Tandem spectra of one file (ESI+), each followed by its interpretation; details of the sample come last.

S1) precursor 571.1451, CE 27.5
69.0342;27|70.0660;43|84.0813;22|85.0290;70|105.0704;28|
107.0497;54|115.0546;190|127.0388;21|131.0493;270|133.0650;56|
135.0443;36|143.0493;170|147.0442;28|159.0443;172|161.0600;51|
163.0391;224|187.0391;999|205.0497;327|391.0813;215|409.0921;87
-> Best ion formula, uncertain: C28H27O13+.
Fragment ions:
409.0921 C22H17O8+ (loss of C6H10O5)
391.0813 C22H15O7+ (loss of C6H12O6)
205.0497 C11H9O4+
187.0391 C11H7O3+
163.0391 C9H7O3+
161.0600 C10H9O2+
159.0443 C10H7O2+
143.0493 C10H7O+
133.0650 C9H9O+
131.0493 C9H7O+
115.0546 C9H7+
107.0497 C7H7O+
85.0290 C4H5O2+

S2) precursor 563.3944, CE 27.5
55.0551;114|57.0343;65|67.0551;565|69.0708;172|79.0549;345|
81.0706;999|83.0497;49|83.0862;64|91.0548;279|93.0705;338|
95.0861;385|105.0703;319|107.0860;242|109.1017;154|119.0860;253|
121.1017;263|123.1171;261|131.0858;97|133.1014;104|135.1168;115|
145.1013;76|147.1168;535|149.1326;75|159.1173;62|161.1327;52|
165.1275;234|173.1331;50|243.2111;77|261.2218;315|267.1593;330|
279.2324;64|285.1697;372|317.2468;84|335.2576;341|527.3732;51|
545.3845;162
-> Composition C33H55O7+; not identified further.
Fragment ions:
545.3845 C33H53O6+ (loss of H2O)
527.3732 C33H51O5+ (loss of 2 H2O)
335.2576 C21H35O3+
285.1697 C15H25O5+
279.2324 C18H31O2+
267.1593 C15H23O4+
261.2218 C18H29O+
243.2111 C18H27+
173.1331 C13H17+
165.1275 C11H17O+
161.1327 C12H17+
159.1173 C12H15+
149.1326 C11H17+
147.1168 C11H15+
145.1013 C11H13+
135.1168 C10H15+
133.1014 C10H13+
131.0858 C10H11+
123.1171 C9H15+
121.1017 C9H13+
119.0860 C9H11+
109.1017 C8H13+
107.0860 C8H11+
105.0703 C8H9+
95.0861 C7H11+
93.0705 C7H9+
91.0548 C7H7+
83.0862 C6H11+
83.0497 C5H7O+
81.0706 C6H9+
79.0549 C6H7+
69.0708 C5H9+
67.0551 C5H7+
57.0343 C3H5O+
55.0551 C4H7+

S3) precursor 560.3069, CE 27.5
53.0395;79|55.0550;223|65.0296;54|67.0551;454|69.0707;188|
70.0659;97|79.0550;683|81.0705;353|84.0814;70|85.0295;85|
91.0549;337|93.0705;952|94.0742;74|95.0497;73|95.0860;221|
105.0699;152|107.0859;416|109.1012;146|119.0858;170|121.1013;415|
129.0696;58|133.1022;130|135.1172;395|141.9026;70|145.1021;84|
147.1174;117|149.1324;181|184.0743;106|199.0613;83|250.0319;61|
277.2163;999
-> Ion C27H46NO11+, likely [M+NH4]+ of C27H42O11; structure open. Likely class: Fatty Acyls.
Fragment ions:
277.2163 C18H29O2+
199.0613 C9H11O5+
184.0743 C9H12O4+•
149.1324 C11H17+
147.1174 C11H15+
145.1021 C11H13+
135.1172 C10H15+
133.1022 C10H13+
129.0696 C10H9+
121.1013 C9H13+
119.0858 C9H11+
109.1012 C8H13+
107.0859 C8H11+
105.0699 C8H9+
95.0860 C7H11+
95.0497 C6H7O+
93.0705 C7H9+
91.0549 C7H7+
85.0295 C4H5O2+
81.0705 C6H9+
79.0550 C6H7+
69.0707 C5H9+
67.0551 C5H7+
55.0550 C4H7+
53.0395 C4H5+

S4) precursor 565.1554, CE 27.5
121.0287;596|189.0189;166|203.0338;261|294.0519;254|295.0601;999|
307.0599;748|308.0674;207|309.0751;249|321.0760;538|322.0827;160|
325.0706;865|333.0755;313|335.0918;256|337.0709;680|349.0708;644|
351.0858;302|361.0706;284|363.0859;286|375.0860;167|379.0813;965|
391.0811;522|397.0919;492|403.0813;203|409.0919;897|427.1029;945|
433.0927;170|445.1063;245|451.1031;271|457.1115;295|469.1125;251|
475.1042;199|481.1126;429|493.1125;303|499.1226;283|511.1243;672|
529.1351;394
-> Neutral formula C26H28O14 ([M+H]+); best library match Isoschaftoside, SMILES O=c1cc(-c2ccc(O)cc2)oc2c(C3OC(CO)C(O)C(O)C3O)c(O)c(C3OCC(O)C(O)C3O)c(O)c12. Class: Flavonoids.
Fragment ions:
529.1351 C26H25O12+ (loss of 2 H2O)
511.1243 C26H23O11+ (loss of 3 H2O)
493.1125 C26H21O10+ (loss of H8O4)
481.1126 C25H21O10+ (loss of CH8O4)
475.1042 C26H19O9+ (loss of H10O5)
469.1125 C24H21O10+ (loss of C2H8O4)
451.1031 C24H19O9+ (loss of C2H10O5)
433.0927 C24H17O8+ (loss of C2H12O6)
427.1029 C22H19O9+ (loss of C4H10O5)
403.0813 C23H15O7+ (loss of C3H14O7)
397.0919 C21H17O8+ (loss of C5H12O6)
337.0709 C19H13O6+
335.0918 C20H15O5+
325.0706 C18H13O6+
321.0760 C19H13O5+
307.0599 C18H11O5+
295.0601 C17H11O5+
294.0519 C17H10O5+•
203.0338 C11H7O4+
121.0287 C7H5O2+

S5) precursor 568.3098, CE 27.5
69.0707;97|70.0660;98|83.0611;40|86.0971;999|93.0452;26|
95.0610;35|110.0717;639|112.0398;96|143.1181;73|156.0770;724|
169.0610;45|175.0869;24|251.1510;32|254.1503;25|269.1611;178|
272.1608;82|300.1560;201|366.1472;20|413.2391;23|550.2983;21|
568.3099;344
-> Composition C25H42N7O8+; not identified further. Likely class: Polypeptides.
Fragment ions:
568.3099 C25H42N7O8+ precursor
300.1560 C13H22N3O5+
272.1608 C12H22N3O4+
269.1611 C12H21N4O3+
169.0610 C7H9N2O3+
156.0770 C6H10N3O2+
143.1181 C7H15N2O+
112.0398 C5H6NO2+
110.0717 C5H8N3+
86.0971 C5H12N+
83.0611 C4H7N2+
70.0660 C4H8N+
69.0707 C5H9+

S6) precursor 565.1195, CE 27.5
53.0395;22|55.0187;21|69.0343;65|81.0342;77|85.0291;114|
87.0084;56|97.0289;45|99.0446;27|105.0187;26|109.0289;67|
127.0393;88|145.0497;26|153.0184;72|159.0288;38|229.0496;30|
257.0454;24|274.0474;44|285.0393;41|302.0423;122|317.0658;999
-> Isorhamnetin 3-(6''-malonylglucoside), COc1cc(-c2oc3cc(O)cc(O)c3c(=O)c2OC2OC(COC(=O)CC(=O)O)C(O)C(O)C2O)ccc1O or a close isomer (C25H24O15, [M+H]+). Likely class: Flavonoids.
Fragment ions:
317.0658 C16H13O7+
302.0423 C15H10O7+•
285.0393 C15H9O6+
153.0184 C7H5O4+
127.0393 C6H7O3+
109.0289 C6H5O2+
97.0289 C5H5O2+
87.0084 C3H3O3+
85.0291 C4H5O2+
81.0342 C5H5O+
69.0343 C4H5O+
Candidates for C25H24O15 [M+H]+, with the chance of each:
48% Isorhamnetin 3-(6''-malonylglucoside), COc1cc(-c2oc3cc(O)cc(O)c3c(=O)c2OC2OC(COC(=O)CC(=O)O)C(O)C(O)C2O)ccc1O
52% other

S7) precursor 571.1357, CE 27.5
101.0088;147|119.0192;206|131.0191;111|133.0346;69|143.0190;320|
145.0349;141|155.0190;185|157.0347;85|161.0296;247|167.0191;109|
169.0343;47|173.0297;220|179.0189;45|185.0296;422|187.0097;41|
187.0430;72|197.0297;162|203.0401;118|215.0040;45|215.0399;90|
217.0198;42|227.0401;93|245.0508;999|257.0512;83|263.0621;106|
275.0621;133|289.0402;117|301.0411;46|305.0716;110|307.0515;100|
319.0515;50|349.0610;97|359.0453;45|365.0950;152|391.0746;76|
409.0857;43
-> Unassigned.

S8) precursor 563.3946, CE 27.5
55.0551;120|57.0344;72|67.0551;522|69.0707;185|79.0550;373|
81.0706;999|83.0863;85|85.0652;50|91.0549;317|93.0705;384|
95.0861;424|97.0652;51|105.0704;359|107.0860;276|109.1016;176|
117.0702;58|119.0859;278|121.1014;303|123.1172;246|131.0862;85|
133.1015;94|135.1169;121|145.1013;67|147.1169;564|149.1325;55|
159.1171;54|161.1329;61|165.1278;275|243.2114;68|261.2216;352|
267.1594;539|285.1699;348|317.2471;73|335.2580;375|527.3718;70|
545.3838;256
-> Composition C33H55O7+; not identified further.
Fragment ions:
545.3838 C33H53O6+ (loss of H2O)
335.2580 C21H35O3+
317.2471 C21H33O2+
285.1699 C15H25O5+
267.1594 C15H23O4+
261.2216 C18H29O+
243.2114 C18H27+
165.1278 C11H17O+
161.1329 C12H17+
159.1171 C12H15+
149.1325 C11H17+
147.1169 C11H15+
145.1013 C11H13+
135.1169 C10H15+
133.1015 C10H13+
131.0862 C10H11+
123.1172 C9H15+
121.1014 C9H13+
119.0859 C9H11+
117.0702 C9H9+
109.1016 C8H13+
107.0860 C8H11+
105.0704 C8H9+
97.0652 C6H9O+
95.0861 C7H11+
93.0705 C7H9+
91.0549 C7H7+
85.0652 C5H9O+
83.0863 C6H11+
81.0706 C6H9+
79.0550 C6H7+
69.0707 C5H9+
67.0551 C5H7+
57.0344 C3H5O+
55.0551 C4H7+

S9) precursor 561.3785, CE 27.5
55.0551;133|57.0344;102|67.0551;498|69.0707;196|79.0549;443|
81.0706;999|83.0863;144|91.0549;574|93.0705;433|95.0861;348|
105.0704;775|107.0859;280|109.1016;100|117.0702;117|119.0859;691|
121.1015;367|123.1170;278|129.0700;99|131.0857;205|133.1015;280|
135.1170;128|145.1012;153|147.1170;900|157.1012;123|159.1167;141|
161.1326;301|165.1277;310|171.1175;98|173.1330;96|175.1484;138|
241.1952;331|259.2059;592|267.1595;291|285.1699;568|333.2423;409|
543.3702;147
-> Composition C33H53O7+; not identified further.
Fragment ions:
543.3702 C33H51O6+ (loss of H2O)
333.2423 C21H33O3+
285.1699 C15H25O5+
267.1595 C15H23O4+
259.2059 C18H27O+
241.1952 C18H25+
175.1484 C13H19+
173.1330 C13H17+
171.1175 C13H15+
165.1277 C11H17O+
161.1326 C12H17+
159.1167 C12H15+
157.1012 C12H13+
147.1170 C11H15+
145.1012 C11H13+
135.1170 C10H15+
133.1015 C10H13+
131.0857 C10H11+
129.0700 C10H9+
123.1170 C9H15+
121.1015 C9H13+
119.0859 C9H11+
117.0702 C9H9+
109.1016 C8H13+
107.0859 C8H11+
105.0704 C8H9+
95.0861 C7H11+
93.0705 C7H9+
91.0549 C7H7+
83.0863 C6H11+
81.0706 C6H9+
79.0549 C6H7+
69.0707 C5H9+
67.0551 C5H7+
57.0344 C3H5O+
55.0551 C4H7+

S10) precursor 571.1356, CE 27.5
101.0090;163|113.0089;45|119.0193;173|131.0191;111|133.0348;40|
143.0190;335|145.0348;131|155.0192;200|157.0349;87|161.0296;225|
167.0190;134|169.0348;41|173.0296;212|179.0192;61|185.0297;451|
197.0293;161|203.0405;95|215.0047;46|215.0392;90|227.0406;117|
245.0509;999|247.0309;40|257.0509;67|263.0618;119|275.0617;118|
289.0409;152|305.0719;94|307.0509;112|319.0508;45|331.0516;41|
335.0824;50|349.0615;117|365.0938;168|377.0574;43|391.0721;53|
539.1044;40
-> No annotation.

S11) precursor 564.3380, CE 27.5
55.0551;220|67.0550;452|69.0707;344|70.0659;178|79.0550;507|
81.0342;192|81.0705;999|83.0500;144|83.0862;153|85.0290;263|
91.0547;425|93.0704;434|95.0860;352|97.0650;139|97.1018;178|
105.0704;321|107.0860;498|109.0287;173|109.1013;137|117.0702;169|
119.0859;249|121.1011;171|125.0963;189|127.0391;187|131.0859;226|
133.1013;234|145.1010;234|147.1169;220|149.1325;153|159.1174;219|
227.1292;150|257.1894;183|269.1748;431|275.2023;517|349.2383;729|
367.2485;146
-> Ion C27H50NO11+, likely [M+NH4]+ of C27H46O11; structure open.
Fragment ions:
367.2485 C21H35O5+ (loss of C6H15NO6)
269.1748 C15H25O4+
227.1292 C12H19O4+
159.1174 C12H15+
149.1325 C11H17+
147.1169 C11H15+
145.1010 C11H13+
133.1013 C10H13+
131.0859 C10H11+
127.0391 C6H7O3+
125.0963 C8H13O+
121.1011 C9H13+
119.0859 C9H11+
117.0702 C9H9+
109.1013 C8H13+
109.0287 C6H5O2+
107.0860 C8H11+
105.0704 C8H9+
97.1018 C7H13+
97.0650 C6H9O+
95.0860 C7H11+
93.0704 C7H9+
91.0547 C7H7+
85.0290 C4H5O2+
83.0862 C6H11+
83.0500 C5H7O+
81.0705 C6H9+
81.0342 C5H5O+
79.0550 C6H7+
69.0707 C5H9+
67.0550 C5H7+
55.0551 C4H7+

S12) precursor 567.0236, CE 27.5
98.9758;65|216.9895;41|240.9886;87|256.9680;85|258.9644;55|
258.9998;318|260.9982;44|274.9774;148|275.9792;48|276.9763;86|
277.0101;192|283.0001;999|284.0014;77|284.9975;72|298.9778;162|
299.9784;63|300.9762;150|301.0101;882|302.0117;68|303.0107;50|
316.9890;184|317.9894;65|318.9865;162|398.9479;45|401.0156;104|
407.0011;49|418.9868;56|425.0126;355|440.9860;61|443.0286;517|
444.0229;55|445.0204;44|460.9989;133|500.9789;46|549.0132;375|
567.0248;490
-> Unassigned.

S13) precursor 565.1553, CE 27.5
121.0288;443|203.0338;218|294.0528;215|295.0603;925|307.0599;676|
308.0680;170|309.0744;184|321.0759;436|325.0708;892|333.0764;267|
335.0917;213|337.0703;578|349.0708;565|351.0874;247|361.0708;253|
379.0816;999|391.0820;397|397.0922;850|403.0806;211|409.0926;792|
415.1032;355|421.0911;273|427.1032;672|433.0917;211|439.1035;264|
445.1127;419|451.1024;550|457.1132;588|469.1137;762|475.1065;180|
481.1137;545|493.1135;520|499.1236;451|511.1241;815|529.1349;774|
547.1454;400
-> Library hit: Isoschaftoside; C26H28O14; [M+H]+; O=c1cc(-c2ccc(O)cc2)oc2c(C3OC(CO)C(O)C(O)C3O)c(O)c(C3OCC(O)C(O)C3O)c(O)c12. Alternative with the same formula: Schaftoside (O=c1cc(-c2ccc(O)cc2)oc2c(C3OCC(O)C(O)C3O)c(O)c(C3OC(CO)C(O)C(O)C3O)c(O)c12). Class: Phenylpropanoids and polyketides > Flavonoids.
Fragment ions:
547.1454 C26H27O13+ (loss of H2O)
529.1349 C26H25O12+ (loss of 2 H2O)
511.1241 C26H23O11+ (loss of 3 H2O)
499.1236 C25H23O11+ (loss of CH6O3)
493.1135 C26H21O10+ (loss of H8O4)
481.1137 C25H21O10+ (loss of CH8O4)
469.1137 C24H21O10+ (loss of C2H8O4)
457.1132 C23H21O10+ (loss of C3H8O4)
451.1024 C24H19O9+ (loss of C2H10O5)
445.1127 C22H21O10+ (loss of C4H8O4)
439.1035 C23H19O9+ (loss of C3H10O5)
433.0917 C24H17O8+ (loss of C2H12O6)
427.1032 C22H19O9+ (loss of C4H10O5)
415.1032 C21H19O9+ (loss of C5H10O5)
397.0922 C21H17O8+ (loss of C5H12O6)
351.0874 C20H15O6+
337.0703 C19H13O6+
335.0917 C20H15O5+
325.0708 C18H13O6+
321.0759 C19H13O5+
308.0680 C18H12O5+•
307.0599 C18H11O5+
295.0603 C17H11O5+
294.0528 C17H10O5+•
203.0338 C11H7O4+
121.0288 C7H5O2+

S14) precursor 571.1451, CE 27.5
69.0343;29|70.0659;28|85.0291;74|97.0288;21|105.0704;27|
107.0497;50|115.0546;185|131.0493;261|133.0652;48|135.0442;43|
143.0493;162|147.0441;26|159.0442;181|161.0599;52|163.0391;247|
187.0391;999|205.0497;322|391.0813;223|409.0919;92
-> Best ion formula, uncertain: C28H27O13+.
Fragment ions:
409.0919 C22H17O8+ (loss of C6H10O5)
391.0813 C22H15O7+ (loss of C6H12O6)
205.0497 C11H9O4+
187.0391 C11H7O3+
163.0391 C9H7O3+
161.0599 C10H9O2+
159.0442 C10H7O2+
143.0493 C10H7O+
135.0442 C8H7O2+
133.0652 C9H9O+
131.0493 C9H7O+
115.0546 C9H7+
107.0497 C7H7O+
85.0291 C4H5O2+

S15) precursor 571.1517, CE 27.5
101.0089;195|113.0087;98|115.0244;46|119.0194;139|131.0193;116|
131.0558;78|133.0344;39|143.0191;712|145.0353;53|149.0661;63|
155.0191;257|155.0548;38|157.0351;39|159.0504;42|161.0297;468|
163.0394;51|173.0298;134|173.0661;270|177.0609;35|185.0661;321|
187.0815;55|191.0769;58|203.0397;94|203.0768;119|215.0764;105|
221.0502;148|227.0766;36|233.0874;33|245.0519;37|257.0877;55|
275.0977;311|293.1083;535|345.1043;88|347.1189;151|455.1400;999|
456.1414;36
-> No annotation.

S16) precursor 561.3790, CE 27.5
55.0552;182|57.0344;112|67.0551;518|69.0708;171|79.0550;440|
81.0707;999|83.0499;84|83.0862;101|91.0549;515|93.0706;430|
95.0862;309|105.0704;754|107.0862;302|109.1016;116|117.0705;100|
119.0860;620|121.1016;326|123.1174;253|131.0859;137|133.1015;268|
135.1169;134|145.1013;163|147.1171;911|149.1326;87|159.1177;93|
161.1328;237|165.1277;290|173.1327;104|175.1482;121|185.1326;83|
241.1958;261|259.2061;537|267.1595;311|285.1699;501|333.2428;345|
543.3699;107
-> Composition C33H53O7+; not identified further.
Fragment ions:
543.3699 C33H51O6+ (loss of H2O)
333.2428 C21H33O3+
285.1699 C15H25O5+
267.1595 C15H23O4+
259.2061 C18H27O+
241.1958 C18H25+
185.1326 C14H17+
175.1482 C13H19+
173.1327 C13H17+
165.1277 C11H17O+
161.1328 C12H17+
159.1177 C12H15+
149.1326 C11H17+
147.1171 C11H15+
145.1013 C11H13+
135.1169 C10H15+
133.1015 C10H13+
131.0859 C10H11+
123.1174 C9H15+
121.1016 C9H13+
119.0860 C9H11+
117.0705 C9H9+
109.1016 C8H13+
107.0862 C8H11+
105.0704 C8H9+
95.0862 C7H11+
93.0706 C7H9+
91.0549 C7H7+
83.0862 C6H11+
83.0499 C5H7O+
81.0707 C6H9+
79.0550 C6H7+
69.0708 C5H9+
67.0551 C5H7+
57.0344 C3H5O+
55.0552 C4H7+

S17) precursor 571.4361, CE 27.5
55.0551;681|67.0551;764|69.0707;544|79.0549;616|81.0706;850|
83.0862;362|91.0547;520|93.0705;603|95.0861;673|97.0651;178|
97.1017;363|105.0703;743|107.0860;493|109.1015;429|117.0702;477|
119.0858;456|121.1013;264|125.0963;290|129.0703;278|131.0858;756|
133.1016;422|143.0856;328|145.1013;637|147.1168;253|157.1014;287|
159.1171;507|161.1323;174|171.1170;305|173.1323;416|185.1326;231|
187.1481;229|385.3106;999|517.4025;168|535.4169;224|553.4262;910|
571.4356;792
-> Composition C36H59O5+; not identified further.
Fragment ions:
571.4356 C36H59O5+ precursor
553.4262 C36H57O4+ (loss of H2O)
535.4169 C36H55O3+ (loss of 2 H2O)
385.3106 C26H41O2+ (loss of C10H18O3)
187.1481 C14H19+
185.1326 C14H17+
173.1323 C13H17+
171.1170 C13H15+
161.1323 C12H17+
159.1171 C12H15+
157.1014 C12H13+
147.1168 C11H15+
145.1013 C11H13+
143.0856 C11H11+
133.1016 C10H13+
131.0858 C10H11+
129.0703 C10H9+
125.0963 C8H13O+
121.1013 C9H13+
119.0858 C9H11+
117.0702 C9H9+
109.1015 C8H13+
107.0860 C8H11+
105.0703 C8H9+
97.1017 C7H13+
97.0651 C6H9O+
95.0861 C7H11+
93.0705 C7H9+
91.0547 C7H7+
83.0862 C6H11+
81.0706 C6H9+
79.0549 C6H7+
69.0707 C5H9+
67.0551 C5H7+
55.0551 C4H7+

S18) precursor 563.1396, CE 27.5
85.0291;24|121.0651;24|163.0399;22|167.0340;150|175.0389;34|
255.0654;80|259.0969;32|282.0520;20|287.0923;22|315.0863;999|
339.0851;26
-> Ion C26H27O14+, likely [M+H]+ of C26H26O14; structure open.
Fragment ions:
315.0863 C17H15O6+
255.0654 C15H11O4+
167.0340 C8H7O4+

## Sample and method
Organism listed for the study: Ficus carica
Mass spectrometer: Q Exactive
Data set: Reference metabolome of Ficus carica, several tissues, redundant spectra removed
